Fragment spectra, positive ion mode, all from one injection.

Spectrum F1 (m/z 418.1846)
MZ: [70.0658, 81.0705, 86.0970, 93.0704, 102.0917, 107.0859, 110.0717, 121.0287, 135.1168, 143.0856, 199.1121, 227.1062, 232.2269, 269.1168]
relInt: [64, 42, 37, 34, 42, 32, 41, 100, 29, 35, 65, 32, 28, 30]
label: [null, "C6H9+", null, "C7H9+", null, "C8H11+", null, "C7H5O2+", "C10H15+", "C11H11+", "C14H15O+", "C15H15O2+", null, "C17H17O3+"]
Annotation: Composition C22H28NO7+; not identified further. Retention 618 s.

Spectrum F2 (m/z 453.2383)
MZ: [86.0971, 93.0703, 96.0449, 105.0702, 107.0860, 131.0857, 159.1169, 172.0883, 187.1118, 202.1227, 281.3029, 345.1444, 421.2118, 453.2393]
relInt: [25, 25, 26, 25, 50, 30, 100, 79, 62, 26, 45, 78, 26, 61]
label: ["C5H12N+", "C7H9+", "C5H6NO+", "C8H9+", "C8H11+", "C10H11+", "C12H15+", "C12H12O+•", "C13H15O+", "C13H16NO+", null, "C18H21N2O5+", "C25H29N2O4+ (loss of CH4O)", "C26H33N2O5+ (precursor)"]
Annotation: Composition C26H33N2O5+; not identified further. Retention 629 s.

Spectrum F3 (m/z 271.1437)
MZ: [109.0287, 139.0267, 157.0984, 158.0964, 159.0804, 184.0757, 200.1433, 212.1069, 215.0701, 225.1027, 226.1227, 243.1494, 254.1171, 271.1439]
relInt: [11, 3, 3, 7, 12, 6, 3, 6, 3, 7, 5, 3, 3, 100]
label: ["C6H5O2+", null, "C7H13N2O2+", "C11H12N+", "C11H11O+", "C12H10NO+ (loss of C4H9NO)", "C14H18N+ (loss of C2HNO2)", "C14H14NO+ (loss of C2H5NO)", null, "C14H13N2O+ (loss of C2H6O)", "C15H16NO+ (loss of CH3NO)", "C15H19N2O+ (loss of CO)", "C16H16NO2+ (loss of NH3)", "C16H19N2O2+ (precursor)"]
Annotation: Level 4: C16H18N2O2 | [M+H]+. Retention 631 s.

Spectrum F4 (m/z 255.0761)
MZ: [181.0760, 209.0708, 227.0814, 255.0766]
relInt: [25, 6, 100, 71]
label: ["C12H9N2+ (loss of C2H2O3)", "C13H9N2O+ (loss of CH2O2)", "C13H11N2O2+ (loss of CO)", "C14H11N2O3+ (precursor)"]
Annotation: Ion C14H11N2O3+, likely [M+H]+ of C14H10N2O3; structure open. Retention 632 s.
Candidates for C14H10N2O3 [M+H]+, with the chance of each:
- 9H-Pyrido(3,4-b)indole-3-carboxylic acid, 1-acetyl-, CC(=O)c1nc(C(=O)O)cc2c1[nH]c1ccccc12 (0.15)
- O=C(O)c1cc2c([nH]c3ccccc32)c(C=CO)n1 (in silico) (0.10)
- other (0.75)

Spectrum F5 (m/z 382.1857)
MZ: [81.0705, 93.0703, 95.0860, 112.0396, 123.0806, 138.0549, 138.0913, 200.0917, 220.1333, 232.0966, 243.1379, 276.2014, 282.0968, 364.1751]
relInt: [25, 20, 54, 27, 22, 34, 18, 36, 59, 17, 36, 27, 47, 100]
label: ["C6H9+", "C7H9+", "C7H11+", "C5H6NO2+", "C8H11O+", "C7H8NO2+", "C8H12NO+", "C9H14NO4+", "C13H18NO2+", "C13H14NO3+", "C16H19O2+", null, "C13H16NO6+", "C19H26NO6+ (loss of H2O)"]
Annotation: Ion C19H28NO7+, likely [M+H]+ of C19H27NO7; structure open. Retention 635 s.

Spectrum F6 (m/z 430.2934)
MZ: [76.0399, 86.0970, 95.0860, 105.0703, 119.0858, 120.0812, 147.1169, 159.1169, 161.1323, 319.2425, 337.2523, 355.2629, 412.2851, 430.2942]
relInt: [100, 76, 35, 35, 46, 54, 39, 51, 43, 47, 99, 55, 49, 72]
label: ["C2H6NO2+", "C5H12N+", "C7H11+", "C8H9+", "C9H11+", "C8H10N+", "C11H15+", "C12H15+", "C12H17+", "C24H31+", "C24H33O+ (loss of C2H7NO3)", "C24H35O2+ (loss of C2H5NO2)", "C26H38NO3+ (loss of H2O)", "C26H40NO4+ (precursor)"]
Annotation: Composition C26H40NO4+; not identified further. Likely class: Steroids and steroid derivatives. Retention 636 s.

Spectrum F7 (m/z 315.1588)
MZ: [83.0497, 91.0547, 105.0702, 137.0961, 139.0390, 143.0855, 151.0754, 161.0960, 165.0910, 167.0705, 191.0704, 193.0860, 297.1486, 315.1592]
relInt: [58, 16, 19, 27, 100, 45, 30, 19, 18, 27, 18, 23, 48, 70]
label: ["C5H7O+", "C7H7+", "C8H9+", "C9H13O+", "C7H7O3+", "C11H11+", "C9H11O2+", "C11H13O+", "C10H13O2+", "C9H11O3+", "C11H11O3+", "C11H13O3+", "C19H21O3+ (loss of H2O)", "C19H23O4+ (precursor)"]
Annotation: Composition C19H23O4+; not identified further. Retention 646 s.

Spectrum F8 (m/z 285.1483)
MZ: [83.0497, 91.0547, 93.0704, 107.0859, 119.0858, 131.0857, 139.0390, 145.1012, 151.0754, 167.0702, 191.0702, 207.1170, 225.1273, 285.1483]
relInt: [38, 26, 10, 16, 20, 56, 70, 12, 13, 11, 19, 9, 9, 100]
label: ["C5H7O+", "C7H7+", "C7H9+", "C8H11+", "C9H11+", "C10H11+", "C7H7O3+", "C11H13+", "C9H11O2+", "C9H11O3+", "C11H11O3+ (loss of C7H10)", "C16H15+ (loss of C2H6O3)", "C16H17O+ (loss of C2H4O2)", "C18H21O3+ (precursor)"]
Annotation: Composition C18H21O3+; not identified further. Retention 646 s.

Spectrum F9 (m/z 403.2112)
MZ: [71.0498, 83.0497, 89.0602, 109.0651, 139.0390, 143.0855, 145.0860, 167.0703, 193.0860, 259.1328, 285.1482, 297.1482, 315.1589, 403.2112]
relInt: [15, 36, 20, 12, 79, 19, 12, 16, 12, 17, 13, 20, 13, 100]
label: ["C4H7O+", "C5H7O+", null, "C7H9O+", "C7H7O3+", "C11H11+", "C7H13O3+", "C9H11O3+", "C11H13O3+", "C16H19O3+", "C18H21O3+", "C19H21O3+", "C19H23O4+ (loss of C4H8O2)", "C23H31O6+ (precursor)"]
Annotation: Level 2: Citreoviridin | C23H30O6 | [M+H]+ | COc1cc(=O)oc(C=CC=CC=CC(C)=CC2(C)OC(C)C(C)(O)C2O)c1C Ambiguous: Citreoviridin 1b (COc1cc(C=CC=CC=CC(C)=CC2(C)OC(C)C(C)(O)C2O)oc(=O)c1C) fits too. Class: Pyrans. Retention 650 s.

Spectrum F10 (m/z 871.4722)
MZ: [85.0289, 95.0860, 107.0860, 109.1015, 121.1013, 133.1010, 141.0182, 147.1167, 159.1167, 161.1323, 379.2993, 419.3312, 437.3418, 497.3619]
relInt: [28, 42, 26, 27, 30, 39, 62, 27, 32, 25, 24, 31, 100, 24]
label: ["C4H5O2+", "C7H11+", "C8H11+", "C8H13+", "C9H13+", "C10H13+", "C6H5O4+", "C11H15+", "C12H15+", "C12H17+", "C27H39O+", "C30H43O+", "C30H45O2+", "C32H49O4+"]
Annotation: Ion C44H71O17+, likely [M+H]+ of C44H70O17; structure open. Retention 652 s.

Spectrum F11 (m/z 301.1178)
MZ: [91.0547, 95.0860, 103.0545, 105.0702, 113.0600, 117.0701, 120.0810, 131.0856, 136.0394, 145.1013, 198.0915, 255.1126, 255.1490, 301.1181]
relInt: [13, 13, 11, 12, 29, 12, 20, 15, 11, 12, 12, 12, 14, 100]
label: ["C7H7+", "C7H11+", "C8H7+", "C8H9+", "C6H9O2+", "C9H9+", "C8H10N+", "C10H11+", "C7H6NO2+", "C11H13+", "C13H12NO+", "C15H15N2O2+ (loss of CH2O2)", null, "C16H17N2O4+ (precursor)"]
Annotation: Ion C16H17N2O4+, likely [M+H]+ of C16H16N2O4; structure open. Likely class: Carboxylic acids and derivatives. Retention 662 s.

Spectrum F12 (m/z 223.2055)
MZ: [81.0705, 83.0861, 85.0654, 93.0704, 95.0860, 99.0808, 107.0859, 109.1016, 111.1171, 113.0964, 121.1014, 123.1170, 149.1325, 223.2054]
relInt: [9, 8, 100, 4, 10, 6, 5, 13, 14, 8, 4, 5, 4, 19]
label: ["C6H9+", "C6H11+", "C5H9O+", "C7H9+", "C7H11+", "C6H11O+", "C8H11+", "C8H13+", "C8H15+", "C7H13O+", null, "C9H15+", null, "C15H27O+ (precursor)"]
Annotation: Composition C15H27O+; not identified further. Retention 668 s.

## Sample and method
Mass spectrometer: Q Exactive
Run details: run type: medium control; extract: methanol; medium: SY
Title: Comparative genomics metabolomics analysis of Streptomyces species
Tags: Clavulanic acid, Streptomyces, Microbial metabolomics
